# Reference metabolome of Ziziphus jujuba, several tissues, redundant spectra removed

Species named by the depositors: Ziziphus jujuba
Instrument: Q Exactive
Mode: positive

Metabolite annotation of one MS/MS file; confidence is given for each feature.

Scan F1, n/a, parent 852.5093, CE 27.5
- ion at 253.1431, 999 C14H21O4+
- ion at 133.1010, 667 C10H13+
- ion at 81.0704, 555 C6H9+
- ion at 91.0546, 534 C7H7+
- ion at 67.0549, 493 C5H7+
- ion at 136.0616, 468
- ion at 105.0701, 440 C8H9+
- ion at 109.1014, 424 C8H13+
- ion at 93.0703, 389 C7H9+
- ion at 273.1844, 382 C18H25O2+
- ion at 365.2318, 344 C21H33O5+
- ion at 107.0858, 340 C8H11+
- ion at 79.0548, 330 C6H7+
- ion at 291.1950, 323 C18H27O3+
- ion at 151.1115, 302 C10H15O+
- ion at 655.4197, 273 C39H59O8+
- ion at 95.0859, 216 C7H11+
- ion at 131.0854, 149 C10H11+
Annotation: C45H74NO14+; most likely C45H70O14 as [M+NH4]+. No structure assigned.

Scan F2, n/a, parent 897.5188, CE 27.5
- ion at 85.0289, 999 C4H5O2+
- ion at 83.0496, 583 C5H7O+
- ion at 111.0442, 553 C6H7O2+
- ion at 71.0498, 522 C4H7O+
- ion at 129.0545, 324 C6H9O3+
- ion at 123.1168, 282 C9H15+
- ion at 455.3514, 201 C30H47O3+
- ion at 97.0287, 187 C5H5O2+
- ion at 437.3410, 172 C30H45O2+
- ion at 239.0909, 163 C12H15O5+
- ion at 109.1013, 161 C8H13+
- ion at 95.0859, 156 C7H11+
- ion at 81.0704, 154 C6H9+
- ion at 69.0342, 149 C4H5O+
- ion at 121.1012, 139 C9H13+
- ion at 107.0857, 137 C8H11+
- ion at 115.0390, 135 C5H7O3+
- ion at 135.1166, 127 C10H15+
Annotation: C47H77O16+; most likely C47H76O16 as [M+H]+. No structure assigned. Class: Prenol lipids.

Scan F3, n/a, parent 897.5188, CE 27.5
- ion at 85.0289, 999 C4H5O2+
- ion at 83.0496, 583 C5H7O+
- ion at 111.0442, 553 C6H7O2+
- ion at 71.0498, 522 C4H7O+
- ion at 129.0545, 324 C6H9O3+
- ion at 123.1168, 282 C9H15+
- ion at 455.3514, 201 C30H47O3+
- ion at 97.0287, 187 C5H5O2+
- ion at 437.3410, 172 C30H45O2+
- ion at 239.0909, 163 C12H15O5+
- ion at 109.1013, 161 C8H13+
- ion at 95.0859, 156 C7H11+
- ion at 81.0704, 154 C6H9+
- ion at 69.0342, 149 C4H5O+
- ion at 121.1012, 139 C9H13+
- ion at 107.0857, 137 C8H11+
- ion at 115.0390, 135 C5H7O3+
- ion at 135.1166, 127 C10H15+
Annotation: C47H77O16+; most likely C47H76O16 as [M+H]+. No structure assigned. Class: Prenol lipids.

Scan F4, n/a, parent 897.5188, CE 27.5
- ion at 85.0289, 999 C4H5O2+
- ion at 71.0498, 605 C4H7O+
- ion at 129.0546, 340 C6H9O3+
- ion at 109.1014, 186 C8H13+
- ion at 437.3411, 164 C30H45O2+
- ion at 123.1168, 144 C9H15+
- ion at 97.0287, 139 C5H5O2+
- ion at 147.0650, 138 C6H11O4+
- ion at 83.0497, 132 C5H7O+
- ion at 369.2782, 128 C25H37O2+
- ion at 69.0342, 125 C4H5O+
- ion at 733.4509, 118 C41H65O11+
- ion at 95.0859, 114 C7H11+
- ion at 111.0442, 109 C6H7O2+
- ion at 115.0391, 103 C5H7O3+
- ion at 81.0704, 98 C6H9+
- ion at 99.0444, 90 C5H7O2+
- ion at 121.1012, 87 C9H13+
Annotation: C47H77O16+; most likely C47H76O16 as [M+H]+. No structure assigned. Class: Prenol lipids.

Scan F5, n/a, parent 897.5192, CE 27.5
- ion at 75.0447, 999 C3H7O2+
- ion at 85.0290, 967 C4H5O2+
- ion at 437.3413, 767 C30H45O2+
- ion at 109.1014, 590 C8H13+
- ion at 73.0291, 586 C3H5O2+
- ion at 111.0443, 489 C6H7O2+
- ion at 95.0860, 448 C7H11+
- ion at 129.0547, 444 C6H9O3+
- ion at 71.0498, 433 C4H7O+
- ion at 455.3516, 398 C30H47O3+
- ion at 123.1169, 376 C9H15+
- ion at 107.0858, 357 C8H11+
- ion at 69.0342, 348 C4H5O+
- ion at 83.0497, 338 C5H7O+
- ion at 81.0704, 329 C6H9+
- ion at 97.0288, 325 C5H5O2+
- ion at 121.1013, 323 C9H13+
- ion at 147.0650, 308 C6H11O4+
Annotation: C47H77O16+; most likely C47H76O16 as [M+H]+. No structure assigned. Class: Prenol lipids.

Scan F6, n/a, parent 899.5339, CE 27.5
- ion at 85.0289, 999 C4H5O2+
- ion at 71.0498, 657 C4H7O+
- ion at 457.3672, 603 C30H49O3+
- ion at 439.3567, 515 C30H47O2+
- ion at 129.0546, 382 C6H9O3+
- ion at 111.0443, 264 C6H7O2+
- ion at 735.4667, 260 C41H67O11+
- ion at 83.0497, 243 C5H7O+
- ion at 143.1065, 184 C8H15O2+
- ion at 589.4088, 183 C35H57O7+
- ion at 147.0650, 151 C6H11O4+
- ion at 107.0857, 149 C8H11+
- ion at 239.0911, 138 C12H15O5+
- ion at 97.0287, 127 C5H5O2+
- ion at 191.1792, 125 C14H23+
- ion at 421.3463, 121 C30H45O+
- ion at 69.0342, 113 C4H5O+
- ion at 125.0961, 113 C8H13O+
Annotation: C47H79O16+; most likely C47H78O16 as [M+H]+. No structure assigned. Class: Prenol lipids.

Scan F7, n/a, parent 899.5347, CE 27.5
- ion at 85.0289, 999 C4H5O2+
- ion at 71.0498, 698 C4H7O+
- ion at 457.3670, 513 C30H49O3+
- ion at 439.3564, 443 C30H47O2+
- ion at 129.0545, 356 C6H9O3+
- ion at 83.0496, 280 C5H7O+
- ion at 111.0442, 266 C6H7O2+
- ion at 107.0857, 201 C8H11+
- ion at 735.4664, 162 C41H67O11+
- ion at 589.4093, 153 C35H57O7+
- ion at 239.0910, 144 C12H15O5+
- ion at 147.0649, 139 C6H11O4+
- ion at 97.0287, 138 C5H5O2+
- ion at 421.3457, 130 C30H45O+
- ion at 191.1791, 128 C14H23+
- ion at 149.0959, 116 C10H13O+
- ion at 95.0859, 114 C7H11+
- ion at 69.0341, 110 C4H5O+
Annotation: C47H79O16+; most likely C47H78O16 as [M+H]+. No structure assigned. Class: Prenol lipids.

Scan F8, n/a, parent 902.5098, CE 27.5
- ion at 283.1536, 999 C15H23O5+
- ion at 543.3673, 678 C33H51O6+
- ion at 335.2575, 647 C21H35O3+
- ion at 81.0704, 420 C6H9+
- ion at 93.0703, 409 C7H9+
- ion at 67.0549, 376 C5H7+
- ion at 79.0548, 304 C6H7+
- ion at 95.0859, 288 C7H11+
- ion at 107.0858, 235 C8H11+
- ion at 91.0546, 221 C7H7+
- ion at 85.0289, 197 C4H5O2+
- ion at 163.1116, 192 C11H15O+
- ion at 145.1010, 180 C11H13+
- ion at 121.1012, 179 C9H13+
- ion at 135.1167, 170 C10H15+
- ion at 81.0340, 168 C5H5O+
- ion at 105.0702, 161 C8H9+
- ion at 83.0860, 158 C6H11+
Annotation: C45H76NO17+; most likely C45H72O17 as [M+NH4]+. No structure assigned.

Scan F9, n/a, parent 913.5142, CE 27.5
- ion at 473.3618, 999 C30H49O4+
- ion at 455.3513, 894 C30H47O3+
- ion at 437.3407, 674 C30H45O2+
- ion at 75.0446, 598 C3H7O2+
- ion at 85.0289, 573 C4H5O2+
- ion at 733.4507, 433 C41H65O11+
- ion at 109.1014, 385 C8H13+
- ion at 73.0290, 319 C3H5O2+
- ion at 95.0859, 299 C7H11+
- ion at 107.0857, 279 C8H11+
- ion at 111.0442, 261 C6H7O2+
- ion at 419.3301, 251 C30H43O+
- ion at 71.0498, 248 C4H7O+
- ion at 425.3406, 239 C29H45O2+
- ion at 97.0287, 232 C5H5O2+
- ion at 121.1012, 231 C9H13+
- ion at 135.1167, 227 C10H15+
- ion at 129.0546, 222 C6H9O3+
Annotation: C47H77O17+; most likely C47H76O17 as [M+H]+. No structure assigned.
Chance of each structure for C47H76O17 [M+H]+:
  Hoduloside III, CC(C)=CC1CC(C)(O)C2C3CCC4C5(C)CCC(OC6OCC(O)C(OC7OC(CO)C(O)C(O)C7O)C6OC6OC(C)C(O)C(O)C6O)C(C)(C)C5CCC4(C)C34COC2(C4)O1 (0.08)
  CC(C)=CC1CC(C)(O)C2C3CCC4C5(C)CCC(OC6OCC(O)C(OC7OC(C)C(O)C(O)C7O)C6OC6OC(CO)C(O)C(O)C6O)C(C)(C)C5CCC4(C)C34COC2(C4)O1 (0.04)
  Lup-20(29)-en-28-oic acid, C=C(C)C1CCC2(C(=O)O)CCC3(C)C(CCC4C5(C)CCC(OC6OCC(OC7OC(CO)C(O)C(O)C7O)C(O)C6OC6OC(C)C(O)C(O)C6O)C(C)(CO)C5CCC43C)C12 (0.03)
  something else (0.85)

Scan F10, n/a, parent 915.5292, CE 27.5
- ion at 85.0289, 999 C4H5O2+
- ion at 751.4610, 808
- ion at 473.3618, 732 C30H49O4+
- ion at 71.0498, 627 C4H7O+
- ion at 455.3516, 350 C30H47O3+
- ion at 605.4037, 289 C35H57O8+
- ion at 129.0545, 274 C6H9O3+
- ion at 83.0497, 267 C5H7O+
- ion at 111.0442, 228 C6H7O2+
- ion at 97.0288, 134 C5H5O2+
- ion at 69.0342, 125 C4H5O+
- ion at 107.0857, 121 C8H11+
- ion at 95.0859, 120 C7H11+
- ion at 109.1013, 110 C8H13+
- ion at 147.0649, 107 C6H11O4+
- ion at 437.3412, 105 C30H45O2+
- ion at 143.1065, 97 C8H15O2+
- ion at 239.0911, 97 C12H15O5+
Annotation: C47H79O17+; most likely C47H78O17 as [M+H]+. No structure assigned.

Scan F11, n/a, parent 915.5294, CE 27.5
- ion at 85.0289, 999 C4H5O2+
- ion at 71.0498, 565 C4H7O+
- ion at 123.0804, 495 C8H11O+
- ion at 473.3618, 416 C30H49O4+
- ion at 455.3510, 359
- ion at 751.4601, 341
- ion at 129.0546, 255 C6H9O3+
- ion at 83.0496, 247 C5H7O+
- ion at 733.4496, 240
- ion at 474.3660, 194
- ion at 437.3407, 183 C30H45O2+
- ion at 97.0287, 177 C5H5O2+
- ion at 69.0341, 174 C4H5O+
- ion at 475.3684, 162
- ion at 95.0858, 146 C7H11+
- ion at 111.0442, 139 C6H7O2+
- ion at 107.0858, 127 C8H11+
- ion at 81.0704, 126 C6H9+
Annotation: C47H79O17+; most likely C47H78O17 as [M+H]+. No structure assigned.

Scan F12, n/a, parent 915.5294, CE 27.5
- ion at 85.0289, 999 C4H5O2+
- ion at 71.0498, 565 C4H7O+
- ion at 123.0804, 495 C8H11O+
- ion at 473.3618, 416 C30H49O4+
- ion at 455.3510, 359
- ion at 751.4601, 341
- ion at 129.0546, 255 C6H9O3+
- ion at 83.0496, 247 C5H7O+
- ion at 733.4496, 240
- ion at 474.3660, 194
- ion at 437.3407, 183 C30H45O2+
- ion at 97.0287, 177 C5H5O2+
- ion at 69.0341, 174 C4H5O+
- ion at 475.3684, 162
- ion at 95.0858, 146 C7H11+
- ion at 111.0442, 139 C6H7O2+
- ion at 107.0858, 127 C8H11+
- ion at 81.0704, 126 C6H9+
Annotation: C47H79O17+; most likely C47H78O17 as [M+H]+. No structure assigned.

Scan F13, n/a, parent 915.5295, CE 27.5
- ion at 85.0289, 999 C4H5O2+
- ion at 71.0498, 778 C4H7O+
- ion at 473.3618, 633 C30H49O4+
- ion at 455.3513, 467 C30H47O3+
- ion at 619.4193, 380 C36H59O8+
- ion at 83.0496, 311 C5H7O+
- ion at 143.1065, 299 C8H15O2+
- ion at 129.0545, 278 C6H9O3+
- ion at 751.4608, 260
- ion at 605.4038, 244 C35H57O8+
- ion at 111.0442, 237 C6H7O2+
- ion at 107.0857, 219 C8H11+
- ion at 437.3409, 201 C30H45O2+
- ion at 125.0960, 169 C8H13O+
- ion at 121.1012, 143 C9H13+
- ion at 145.1009, 121 C11H13+
- ion at 149.0959, 121 C10H13O+
- ion at 161.1323, 120 C12H17+
Annotation: C47H79O17+; most likely C47H78O17 as [M+H]+. No structure assigned.

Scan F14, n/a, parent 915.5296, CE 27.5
- ion at 85.0289, 999 C4H5O2+
- ion at 473.3618, 702 C30H49O4+
- ion at 751.4610, 654
- ion at 71.0498, 637 C4H7O+
- ion at 455.3513, 364 C30H47O3+
- ion at 83.0496, 304 C5H7O+
- ion at 129.0546, 286 C6H9O3+
- ion at 605.4037, 283 C35H57O8+
- ion at 111.0442, 219 C6H7O2+
- ion at 97.0287, 160 C5H5O2+
- ion at 107.0857, 134 C8H11+
- ion at 109.1013, 132 C8H13+
- ion at 69.0342, 130 C4H5O+
- ion at 95.0859, 123 C7H11+
- ion at 437.3408, 121 C30H45O2+
- ion at 121.1012, 114 C9H13+
- ion at 115.0391, 110 C5H7O3+
- ion at 119.0856, 105 C9H11+
Annotation: C47H79O17+; most likely C47H78O17 as [M+H]+. No structure assigned.

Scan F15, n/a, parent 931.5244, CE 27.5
- ion at 473.3619, 999 C30H49O4+
- ion at 455.3515, 553 C30H47O3+
- ion at 751.4611, 284
- ion at 75.0447, 272 C3H7O2+
- ion at 85.0289, 187 C4H5O2+
- ion at 73.0290, 148 C3H5O2+
- ion at 111.0442, 111 C6H7O2+
- ion at 605.4039, 111 C35H57O8+
- ion at 95.0859, 110 C7H11+
- ion at 107.0857, 109 C8H11+
- ion at 109.1014, 107 C8H13+
- ion at 437.3409, 93 C30H45O2+
- ion at 69.0342, 91 C4H5O+
- ion at 121.1013, 90 C9H13+
- ion at 135.1167, 87 C10H15+
- ion at 133.1011, 85 C10H13+
- ion at 71.0498, 80 C4H7O+
- ion at 119.0856, 76 C9H11+
Annotation: C47H79O18+; most likely C47H78O18 as [M+H]+. No structure assigned.

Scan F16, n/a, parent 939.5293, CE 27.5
- ion at 75.0447, 999 C3H7O2+
- ion at 437.3408, 831 C30H45O2+
- ion at 85.0289, 760 C4H5O2+
- ion at 73.0290, 560 C3H5O2+
- ion at 111.0442, 537 C6H7O2+
- ion at 109.1014, 506 C8H13+
- ion at 129.0545, 500 C6H9O3+
- ion at 455.3516, 434 C30H47O3+
- ion at 123.1168, 388 C9H15+
- ion at 95.0859, 379 C7H11+
- ion at 71.0498, 372 C4H7O+
- ion at 83.0497, 359 C5H7O+
- ion at 69.0342, 351 C4H5O+
- ion at 81.0704, 328 C6H9+
- ion at 733.4502, 328
- ion at 97.0287, 310 C5H5O2+
- ion at 121.1012, 309 C9H13+
- ion at 147.0651, 303 C6H11O4+
Annotation: C49H79O17+; most likely C49H78O17 as [M+H]+. No structure assigned.

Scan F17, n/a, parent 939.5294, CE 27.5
- ion at 85.0289, 999 C4H5O2+
- ion at 71.0498, 609 C4H7O+
- ion at 129.0546, 358 C6H9O3+
- ion at 109.1013, 182 C8H13+
- ion at 97.0287, 146 C5H5O2+
- ion at 437.3408, 142 C30H45O2+
- ion at 83.0496, 133 C5H7O+
- ion at 69.0342, 130 C4H5O+
- ion at 111.0442, 130 C6H7O2+
- ion at 123.1168, 129 C9H15+
- ion at 369.2782, 117 C25H37O2+
- ion at 95.0859, 114 C7H11+
- ion at 115.0391, 107 C5H7O3+
- ion at 147.0649, 106 C6H11O4+
- ion at 81.0704, 105 C6H9+
- ion at 733.4506, 104
- ion at 121.1012, 97 C9H13+
- ion at 99.0444, 86 C5H7O2+
Annotation: C49H79O17+; most likely C49H78O17 as [M+H]+. No structure assigned.

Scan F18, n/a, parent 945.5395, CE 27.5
- ion at 85.0289, 999 C4H5O2+
- ion at 71.0498, 576 C4H7O+
- ion at 457.3669, 490 C30H49O3+
- ion at 439.3565, 480 C30H47O2+
- ion at 129.0545, 339 C6H9O3+
- ion at 143.1065, 177 C8H15O2+
- ion at 107.0857, 174 C8H11+
- ion at 147.0649, 160 C6H11O4+
- ion at 191.1791, 155 C14H23+
- ion at 421.3459, 152 C30H45O+
- ion at 927.5303, 142 C48H79O17+
- ion at 95.0858, 123 C7H11+
- ion at 121.1012, 119 C9H13+
- ion at 125.0961, 118 C8H13O+
- ion at 83.0496, 103 C5H7O+
- ion at 109.1013, 102 C8H13+
- ion at 97.0287, 86 C5H5O2+
- ion at 135.1166, 86 C10H15+
Annotation: C48H81O18+; most likely C48H80O18 as [M+H]+. No structure assigned. Class: Prenol lipids.

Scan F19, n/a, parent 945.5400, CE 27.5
- ion at 85.0289, 999 C4H5O2+
- ion at 71.0498, 731 C4H7O+
- ion at 473.3619, 690 C30H49O4+
- ion at 455.3514, 585 C30H47O3+
- ion at 619.4197, 320 C36H59O8+
- ion at 635.4144, 298 C36H59O9+
- ion at 143.1065, 297 C8H15O2+
- ion at 83.0496, 295 C5H7O+
- ion at 129.0546, 261 C6H9O3+
- ion at 781.4717, 248 C42H69O13+
- ion at 437.3405, 237 C30H45O2+
- ion at 107.0857, 225 C8H11+
- ion at 111.0442, 195 C6H7O2+
- ion at 121.1012, 168 C9H13+
- ion at 125.0960, 168 C8H13O+
- ion at 95.0859, 136 C7H11+
- ion at 133.1010, 129 C10H13+
- ion at 149.1323, 128 C11H17+
Annotation: C48H81O18+; most likely C48H80O18 as [M+H]+. No structure assigned.
Chance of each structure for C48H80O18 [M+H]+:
  CC(C)=CCC1OC2(O)C(C3CCC4C5(C)CCC(OC6OC(COC7OC(C)C(O)C(O)C7O)C(O)C(O)C6O)C(C)(C)C5CCC4(C)C3(C)C2O)C1(C)OC1OC(C)C(O)C(O)C1O (0.09)
  CC(C)=CCC1OC2(O)C(C3CCC4C5(C)CCC(OC6OC(CO)C(O)C(O)C6OC6OC(C)C(OC7OC(C)C(O)C(O)C7O)C(O)C6O)C(C)(C)C5CCC4(C)C3(C)C2O)C1(C)O (0.06)
  something else (0.85)

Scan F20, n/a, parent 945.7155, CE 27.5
- ion at 409.3457, 999 C29H45O+
- ion at 473.3618, 925 C30H49O4+
- ion at 203.1792, 853 C15H23+
- ion at 189.1635, 616 C14H21+
- ion at 205.1584, 489 C14H21O+
- ion at 95.0859, 394 C7H11+
- ion at 107.0857, 343 C8H11+
- ion at 119.0856, 315 C9H11+
- ion at 133.1010, 297 C10H13+
- ion at 121.1012, 294 C9H13+
- ion at 177.1635, 284 C13H21+
- ion at 207.1740, 259 C14H23O+
- ion at 437.3409, 252 C30H45O2+
- ion at 109.1013, 247 C8H13+
- ion at 147.1165, 245 C11H15+
- ion at 105.0701, 187 C8H9+
- ion at 81.0704, 181 C6H9+
- ion at 135.1166, 181 C10H15+
Annotation: Ion formula C60H97O8+; adduct and structure open. Class: Prenol lipids.
